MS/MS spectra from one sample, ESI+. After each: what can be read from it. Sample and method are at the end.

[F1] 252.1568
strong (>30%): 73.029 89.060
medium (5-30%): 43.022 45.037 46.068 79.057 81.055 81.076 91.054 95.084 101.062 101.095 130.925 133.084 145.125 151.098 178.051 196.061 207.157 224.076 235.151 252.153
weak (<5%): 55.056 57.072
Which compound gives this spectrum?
Ion C12H23NNaO3+, likely [M+Na]+ of C12H23NO3; structure open. Another ion of the same compound would help confirm this. Estimated probability 0.93. RT = 262 s.
Annotated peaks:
m/z 73.029 C3H5O2+
m/z 91.054 C7H7+
m/z 101.095 C6H13O+

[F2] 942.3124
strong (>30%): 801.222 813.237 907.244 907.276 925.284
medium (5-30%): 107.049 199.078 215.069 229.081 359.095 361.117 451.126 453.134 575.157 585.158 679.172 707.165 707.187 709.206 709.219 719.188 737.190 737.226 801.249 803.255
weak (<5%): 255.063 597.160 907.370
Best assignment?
The ion is C56H48NO13+. Likely class: 2-arylbenzofuran flavonoids. Estimated probability 0.93. RT = 220 s.
Annotated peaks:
m/z 107.049 C7H7O+
m/z 215.069 C13H11O3+
m/z 255.063 C15H11O4+
m/z 359.095 C15H19O10+
m/z 451.126 C21H23O11+
m/z 453.134 C28H21O6+
m/z 575.157 C31H27O11+
m/z 679.172 C45H27O7+
m/z 707.165 C46H27O8+
m/z 707.187 C43H31O10+
m/z 709.206 C43H33O10+
m/z 709.219 C47H33O7+
m/z 719.188 C44H31O10+
m/z 737.226 C41H37O13+
m/z 803.255 C49H39O11+
m/z 813.237 C50H37O11+
m/z 907.276 C56H43O12+ loss of H2O + NH3
m/z 925.284 C56H45O13+ loss of NH3

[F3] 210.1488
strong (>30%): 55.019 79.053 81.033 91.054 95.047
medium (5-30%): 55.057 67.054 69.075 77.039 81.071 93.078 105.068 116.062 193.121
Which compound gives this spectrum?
The ion is C12H20NO2+. Estimated probability 0.99. RT = 314 s.
Annotated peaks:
m/z 55.019 C3H3O+
m/z 67.054 C5H7+
m/z 77.039 C6H5+
m/z 79.053 C6H7+
m/z 81.033 C5H5O+
m/z 81.071 C6H9+
m/z 91.054 C7H7+
m/z 95.047 C6H7O+
m/z 193.121 C12H17O2+ loss of NH3

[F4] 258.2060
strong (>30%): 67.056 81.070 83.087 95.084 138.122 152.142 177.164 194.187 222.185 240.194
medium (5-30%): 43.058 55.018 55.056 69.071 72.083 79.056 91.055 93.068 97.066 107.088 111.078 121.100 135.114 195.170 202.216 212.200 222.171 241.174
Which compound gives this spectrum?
The ion is C14H28NO3+. Estimated probability 0.94. RT = 320 s.
Annotated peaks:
m/z 55.018 C3H3O+
m/z 67.056 C5H7+
m/z 69.071 C5H9+
m/z 79.056 C6H7+
m/z 81.070 C6H9+
m/z 83.087 C6H11+
m/z 91.055 C7H7+
m/z 95.084 C7H11+
m/z 97.066 C6H9O+
m/z 121.100 C9H13+
m/z 152.142 C10H18N+
m/z 177.164 C13H21+ loss of CH7NO3
m/z 202.216 C12H28NO+ loss of C2O2
m/z 212.200 C13H26NO+ loss of CH2O2
m/z 222.185 C14H24NO+ loss of 2 H2O
m/z 240.194 C14H26NO2+ loss of H2O

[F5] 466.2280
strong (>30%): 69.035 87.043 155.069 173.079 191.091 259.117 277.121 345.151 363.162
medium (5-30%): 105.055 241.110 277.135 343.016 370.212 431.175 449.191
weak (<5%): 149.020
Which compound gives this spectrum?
The ion is C20H36NO11+. Likely class: Carboxylic acids and derivatives. Estimated probability 1.00. RT = 252 s.
Annotated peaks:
m/z 69.035 C4H5O+
m/z 87.043 C4H7O2+
m/z 105.055 C4H9O3+
m/z 155.069 C8H11O3+
m/z 191.091 C8H15O5+
m/z 259.117 C12H19O6+
m/z 345.151 C16H25O8+
m/z 363.162 C16H27O9+

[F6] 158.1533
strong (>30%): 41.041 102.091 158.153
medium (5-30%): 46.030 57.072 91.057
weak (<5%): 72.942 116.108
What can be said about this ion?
Ion C9H20NO+, likely [M+H]+ of C9H19NO; structure open. Likely class: Carboxylic acids and derivatives. Estimated probability 0.97. RT = 313 s.
Annotated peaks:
m/z 46.030 CH4NO+
m/z 102.091 C5H12NO+ loss of C4H8
m/z 116.108 C6H14NO+ loss of C3H6
m/z 158.153 C9H20NO+ (precursor)

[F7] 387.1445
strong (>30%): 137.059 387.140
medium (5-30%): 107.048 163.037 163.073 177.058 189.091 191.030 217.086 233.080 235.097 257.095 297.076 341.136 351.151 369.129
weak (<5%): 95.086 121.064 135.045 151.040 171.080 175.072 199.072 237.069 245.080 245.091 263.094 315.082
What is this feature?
Ion C21H23O7+, likely [M+H]+ of C21H22O7; structure open. Likely class: Isoflavonoids. Estimated probability 0.94. RT = 291 s.
Annotated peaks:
m/z 95.086 C7H11+
m/z 107.048 C7H7O+
m/z 121.064 C8H9O+
m/z 135.045 C8H7O2+
m/z 137.059 C8H9O2+
m/z 151.040 C8H7O3+
m/z 163.037 C9H7O3+
m/z 171.080 C12H11O+
m/z 189.091 C12H13O2+
m/z 217.086 C13H13O3+
m/z 233.080 C13H13O4+
m/z 235.097 C13H15O4+
m/z 245.080 C14H13O4+
m/z 257.095 C19H13O+
m/z 263.094 C14H15O5+
m/z 297.076 C17H13O5+ loss of C4H10O2
m/z 341.136 C20H21O5+ loss of CH2O2
m/z 369.129 C21H21O6+ loss of H2O
m/z 387.140 C21H23O7+ (precursor)

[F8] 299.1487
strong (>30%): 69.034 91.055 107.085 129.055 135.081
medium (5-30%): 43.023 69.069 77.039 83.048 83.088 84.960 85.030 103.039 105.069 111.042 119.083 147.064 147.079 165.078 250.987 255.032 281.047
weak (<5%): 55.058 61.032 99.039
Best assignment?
Ion C15H23O6+, likely [M+H]+ of C15H22O6; structure open. Estimated probability 0.91. RT = 202 s.
Possible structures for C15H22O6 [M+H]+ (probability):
Cc1ccc(C2OC(CO)C(O)C(C(O)CO)O2)cc1C 11%
other 89%
Annotated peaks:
m/z 69.034 C4H5O+
m/z 69.069 C5H9+
m/z 77.039 C6H5+
m/z 83.048 C5H7O+
m/z 91.055 C7H7+
m/z 103.039 C4H7O3+
m/z 105.069 C8H9+
m/z 107.085 C8H11+
m/z 129.055 C6H9O3+
m/z 135.081 C9H11O+
m/z 147.064 C6H11O4+

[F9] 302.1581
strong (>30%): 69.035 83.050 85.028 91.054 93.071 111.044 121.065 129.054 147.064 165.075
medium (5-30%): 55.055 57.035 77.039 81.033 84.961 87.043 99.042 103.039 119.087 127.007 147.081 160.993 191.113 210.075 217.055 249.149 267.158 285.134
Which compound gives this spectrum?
Ion C14H24NO6+, likely [M+NH4]+ of C14H20O6; structure open. Estimated probability 0.96. RT = 177 s.
Possible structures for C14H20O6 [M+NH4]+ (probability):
Cc1ccc(C2OC(CO)C(O)C(C(O)CO)O2)cc1 17%
Cc1ccc(C2OCC(O)C(C(O)C(O)CO)O2)cc1 12%
other 71%
Annotated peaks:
m/z 55.055 C4H7+
m/z 57.035 C3H5O+
m/z 69.035 C4H5O+
m/z 77.039 C6H5+
m/z 81.033 C5H5O+
m/z 83.050 C5H7O+
m/z 85.028 C4H5O2+
m/z 87.043 C4H7O2+
m/z 91.054 C7H7+
m/z 93.071 C7H9+
m/z 99.042 C5H7O2+
m/z 103.039 C4H7O3+
m/z 111.044 C6H7O2+
m/z 121.065 C8H9O+
m/z 129.054 C6H9O3+
m/z 147.064 C6H11O4+
m/z 147.081 C10H11O+
m/z 165.075 C6H13O5+
m/z 285.134 C14H21O6+ loss of NH3

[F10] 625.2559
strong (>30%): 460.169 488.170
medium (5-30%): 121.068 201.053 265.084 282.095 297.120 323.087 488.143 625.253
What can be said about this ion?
Ion C36H37N2O8+, likely [M+H]+ of C36H36N2O8; structure open. Estimated probability 0.94. RT = 226 s.
Possible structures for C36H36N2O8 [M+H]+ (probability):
Cannabisin D, COc1cc(C2c3cc(O)c(OC)cc3C=C(C(=O)NCCc3ccc(O)cc3)C2C(=O)NCCc2ccc(O)cc2)ccc1O 10%
Grossamide or its isomer, COc1cc(C2Oc3c(OC)cc(C=CC(=O)NCCc4ccc(O)cc4)cc3C2C(=O)NCCc2ccc(O)cc2)ccc1O 9%
Heliotropamide, COc1cc(C=C2C(=O)N(CCc3ccc(O)cc3)C(c3ccc(O)c(OC)c3)C2C(=O)NCCc2ccc(O)cc2)ccc1O 5%
COc1cc(C=C(C(=O)NCCc2ccc(O)cc2)C(=Cc2ccc(O)c(OC)c2)C(=O)NCCc2ccc(O)cc2)ccc1O 5%
COc1cc(C2c3cc(O)c(OC)cc3C(=CC(=O)NCCc3ccc(O)cc3)C2C(=O)NCCc2ccc(O)cc2)ccc1O 5%
other 66%
Annotated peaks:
m/z 201.053 C12H9O3+
m/z 282.095 C13H16NO6+
m/z 460.169 C34H22NO+
m/z 488.170 C28H26NO7+
m/z 625.253 C36H37N2O8+ (precursor)

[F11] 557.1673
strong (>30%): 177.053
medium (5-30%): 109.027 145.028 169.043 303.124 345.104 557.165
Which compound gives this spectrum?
The ion is C28H29O12+. Estimated probability 0.91. RT = 260 s.
Annotated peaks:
m/z 145.028 C9H5O2+
m/z 177.053 C10H9O3+
m/z 303.124 C17H19O5+
m/z 557.165 C28H29O12+ (precursor)

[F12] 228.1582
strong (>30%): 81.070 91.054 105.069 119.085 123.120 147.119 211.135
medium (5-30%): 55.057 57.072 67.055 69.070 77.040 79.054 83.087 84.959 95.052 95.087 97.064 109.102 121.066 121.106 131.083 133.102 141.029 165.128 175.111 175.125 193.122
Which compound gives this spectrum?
The ion is C12H22NO3+. Estimated probability 1.00. RT = 201 s.
Annotated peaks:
m/z 67.055 C5H7+
m/z 69.070 C5H9+
m/z 77.040 C6H5+
m/z 79.054 C6H7+
m/z 81.070 C6H9+
m/z 91.054 C7H7+
m/z 95.087 C7H11+
m/z 97.064 C6H9O+
m/z 105.069 C8H9+
m/z 109.102 C8H13+
m/z 119.085 C9H11+
m/z 121.066 C8H9O+
m/z 133.102 C10H13+ loss of C2H9NO3
m/z 165.128 C11H17O+ loss of CH5NO2
m/z 175.111 C12H15O+ loss of 2 H2O + NH3
m/z 193.122 C12H17O2+ loss of H2O + NH3
m/z 211.135 C12H19O3+ loss of NH3

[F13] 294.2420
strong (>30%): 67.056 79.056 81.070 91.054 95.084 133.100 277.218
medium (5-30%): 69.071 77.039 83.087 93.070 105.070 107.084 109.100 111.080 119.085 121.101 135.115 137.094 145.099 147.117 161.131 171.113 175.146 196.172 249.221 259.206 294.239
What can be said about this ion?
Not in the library, but it fragments like FA 18:4 offset by +17.0265 = +H3N. Ion formula C18H32NO2+. The formula is firmer than the structure. RT = 311 s.
Annotated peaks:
m/z 67.056 C5H7+
m/z 69.071 C5H9+
m/z 79.056 C6H7+
m/z 81.070 C6H9+
m/z 83.087 C6H11+
m/z 91.054 C7H7+
m/z 93.070 C7H9+
m/z 95.084 C7H11+
m/z 105.070 C8H9+
m/z 107.084 C8H11+
m/z 109.100 C8H13+
m/z 111.080 C7H11O+
m/z 119.085 C9H11+
m/z 121.101 C9H13+
m/z 133.100 C10H13+
m/z 147.117 C11H15+
m/z 161.131 C12H17+
m/z 259.206 C18H27O+ loss of H2O + NH3
m/z 277.218 C18H29O2+ loss of NH3

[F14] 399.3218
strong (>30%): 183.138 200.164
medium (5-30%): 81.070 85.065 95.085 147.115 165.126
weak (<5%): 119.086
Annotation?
The ion is C22H43N2O4+. Estimated probability 0.90. RT = 244 s.
Annotated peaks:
m/z 81.070 C6H9+
m/z 85.065 C5H9O+
m/z 95.085 C7H11+
m/z 119.086 C9H11+
m/z 147.115 C11H15+
m/z 165.126 C11H17O+
m/z 183.138 C11H19O2+
m/z 200.164 C11H22NO2+

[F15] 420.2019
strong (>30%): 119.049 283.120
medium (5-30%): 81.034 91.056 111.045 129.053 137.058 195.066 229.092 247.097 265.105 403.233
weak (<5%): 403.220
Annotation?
The ion is C22H30NO7+. Estimated probability 0.97. RT = 319 s.
Annotated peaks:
m/z 81.034 C5H5O+
m/z 91.056 C7H7+
m/z 111.045 C6H7O2+
m/z 119.049 C8H7O+
m/z 129.053 C6H9O3+
m/z 137.058 C8H9O2+
m/z 195.066 C10H11O4+
m/z 247.097 C14H15O4+
m/z 265.105 C14H17O5+

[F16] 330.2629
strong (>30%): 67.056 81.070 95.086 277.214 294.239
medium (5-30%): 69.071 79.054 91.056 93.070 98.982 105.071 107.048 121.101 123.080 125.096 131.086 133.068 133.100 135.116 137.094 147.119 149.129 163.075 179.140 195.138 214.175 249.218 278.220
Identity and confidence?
The ion is C18H36NO4+. Estimated probability 1.00. RT = 304 s.
Annotated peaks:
m/z 67.056 C5H7+
m/z 69.071 C5H9+
m/z 79.054 C6H7+
m/z 81.070 C6H9+
m/z 93.070 C7H9+
m/z 95.086 C7H11+
m/z 105.071 C8H9+
m/z 107.048 C7H7O+
m/z 121.101 C9H13+
m/z 123.080 C8H11O+
m/z 125.096 C8H13O+
m/z 131.086 C10H11+
m/z 133.100 C10H13+
m/z 135.116 C10H15+
m/z 163.075 C10H11O2+
m/z 277.214 C18H29O2+ loss of 2 H2O + NH3

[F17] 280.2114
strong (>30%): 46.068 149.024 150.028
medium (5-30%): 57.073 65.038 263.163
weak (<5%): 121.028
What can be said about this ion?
Not annotated. RT = 252 s

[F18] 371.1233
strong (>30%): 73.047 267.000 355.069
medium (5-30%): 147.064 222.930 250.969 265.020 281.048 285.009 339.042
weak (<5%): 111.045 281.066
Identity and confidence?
Unknown. RT = 154 s

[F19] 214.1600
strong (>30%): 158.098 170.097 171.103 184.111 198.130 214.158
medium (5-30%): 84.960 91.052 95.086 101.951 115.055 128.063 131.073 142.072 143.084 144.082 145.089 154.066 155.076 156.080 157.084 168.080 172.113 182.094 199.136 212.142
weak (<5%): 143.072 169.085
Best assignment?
The ion is C15H20N+. Estimated probability 1.00. RT = 235 s.
Annotated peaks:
m/z 95.086 C7H11+
m/z 115.055 C9H7+ loss of C6H13N
m/z 143.084 C11H11+ loss of C4H9N
m/z 144.082 C10H10N+ loss of C5H10
m/z 156.080 C11H10N+ loss of C4H10
m/z 158.098 C11H12N+ loss of C4H8
m/z 170.097 C12H12N+ loss of C3H8
m/z 172.113 C12H14N+ loss of C3H6
m/z 184.111 C13H14N+ loss of C2H6
m/z 198.130 C14H16N+ loss of CH4
m/z 214.158 C15H20N+ (precursor)

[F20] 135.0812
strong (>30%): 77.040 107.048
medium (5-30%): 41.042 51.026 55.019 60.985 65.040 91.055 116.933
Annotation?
The ion is C9H11O+. Estimated probability 1.00. RT = 290 s.
Possible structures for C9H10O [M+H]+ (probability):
anol, CC=Cc1ccc(O)cc1 30%
other 70%
Annotated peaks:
m/z 55.019 C3H3O+ loss of C6H8
m/z 77.040 C6H5+ loss of C3H6O
m/z 91.055 C7H7+ loss of C2H4O
m/z 107.048 C7H7O+ loss of C2H4

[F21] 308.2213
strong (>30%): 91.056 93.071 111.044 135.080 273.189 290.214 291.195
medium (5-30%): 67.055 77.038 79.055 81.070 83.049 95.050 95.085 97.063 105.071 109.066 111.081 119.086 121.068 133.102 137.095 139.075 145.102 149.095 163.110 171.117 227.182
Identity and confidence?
The ion is C18H30NO3+. Estimated probability 0.94. RT = 305 s.
Annotated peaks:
m/z 67.055 C5H7+
m/z 77.038 C6H5+
m/z 79.055 C6H7+
m/z 81.070 C6H9+
m/z 83.049 C5H7O+
m/z 93.071 C7H9+
m/z 95.050 C6H7O+
m/z 95.085 C7H11+
m/z 105.071 C8H9+
m/z 109.066 C7H9O+
m/z 111.044 C6H7O2+
m/z 111.081 C7H11O+
m/z 119.086 C9H11+
m/z 133.102 C10H13+
m/z 135.080 C9H11O+
m/z 137.095 C9H13O+
m/z 139.075 C8H11O2+
m/z 145.102 C11H13+
m/z 149.095 C10H13O+
m/z 163.110 C11H15O+
m/z 290.214 C18H28NO2+ loss of H2O
m/z 291.195 C18H27O3+ loss of NH3

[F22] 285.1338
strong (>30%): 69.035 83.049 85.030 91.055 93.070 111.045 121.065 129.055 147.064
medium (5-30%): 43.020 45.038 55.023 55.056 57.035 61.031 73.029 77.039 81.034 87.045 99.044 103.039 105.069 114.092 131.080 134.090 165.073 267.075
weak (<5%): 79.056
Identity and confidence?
Ion C14H21O6+, likely [M+H]+ of C14H20O6; structure open. Estimated probability 0.98. RT = 174 s.
Possible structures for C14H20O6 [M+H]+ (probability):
Cc1ccc(C2OCC(O)C(C(O)C(O)CO)O2)cc1 11%
Cc1ccc(C2OC(CO)C(O)C(C(O)CO)O2)cc1 9%
OCC(O)C1OCc2ccccc2COC1C(O)CO 6%
other 74%
Annotated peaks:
m/z 57.035 C3H5O+
m/z 69.035 C4H5O+
m/z 73.029 C3H5O2+
m/z 77.039 C6H5+
m/z 79.056 C6H7+
m/z 81.034 C5H5O+
m/z 83.049 C5H7O+
m/z 85.030 C4H5O2+
m/z 87.045 C4H7O2+
m/z 91.055 C7H7+
m/z 93.070 C7H9+
m/z 99.044 C5H7O2+
m/z 103.039 C4H7O3+
m/z 105.069 C8H9+
m/z 111.045 C6H7O2+
m/z 121.065 C8H9O+
m/z 129.055 C6H9O3+
m/z 147.064 C6H11O4+

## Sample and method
Source given for the study: unidentified soil organisms
Acquired on: TripleTOF 5600
Study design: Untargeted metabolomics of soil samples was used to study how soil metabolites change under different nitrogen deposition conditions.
Material: soil
Method: positive mode, TripleTOF 5600
Project: Nitrogen deposition soil samples
MassIVE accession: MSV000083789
